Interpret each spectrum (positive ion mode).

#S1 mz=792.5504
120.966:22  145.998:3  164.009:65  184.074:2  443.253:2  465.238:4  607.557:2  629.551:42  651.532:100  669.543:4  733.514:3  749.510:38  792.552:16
Ion C43H80NNaO8P+, likely [M+Na]+ of C43H80NO8P; structure open. Class: Glycerophospholipids. Observed at 1299 s.
Assigned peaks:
792.552 = C43H80NNaO8P+ precursor
749.510 = C41H75NaO8P+ (C2H5N lost)
629.551 = C41H73O4+
465.238 = C23H39NaO6P+
164.009 = C2H8NNaO4P+

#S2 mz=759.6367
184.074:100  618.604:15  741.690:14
Level 3: SM 38:1;O2 | C43H87N2O6P | [M+H]+. Observed at 1317 s.

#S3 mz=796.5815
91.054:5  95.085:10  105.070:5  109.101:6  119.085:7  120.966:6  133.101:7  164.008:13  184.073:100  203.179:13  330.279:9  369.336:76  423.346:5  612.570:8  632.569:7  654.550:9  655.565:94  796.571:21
Composition C45H83NO8P+; not identified further. Observed at 1346 s.
Assigned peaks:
655.565 = C43H75O4+
612.570 = C41H74NO2+
423.346 = C26H47O4+
369.336 = C23H45O3+
330.279 = C22H36NO+
203.179 = C15H23+
184.073 = C5H15NO4P+
133.101 = C10H13+
119.085 = C9H11+
109.101 = C8H13+
105.070 = C8H9+
95.085 = C7H11+
91.054 = C7H7+

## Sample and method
Species: Homo sapiens
Acquired on: LTQ Orbitrap Velos
Study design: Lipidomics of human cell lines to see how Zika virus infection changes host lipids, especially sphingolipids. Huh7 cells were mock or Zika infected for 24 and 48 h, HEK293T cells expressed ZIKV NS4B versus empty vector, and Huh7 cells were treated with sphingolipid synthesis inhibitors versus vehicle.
Sample metadata: treatment: mock infection; method: positive ion mode lipidomics, LC-MS/MS; time: 24 h post infection; material: cultured cells (lipid extract); strain: Huh7 cell line
Title: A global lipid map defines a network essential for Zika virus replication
Keywords: lipidomics, Zika virus
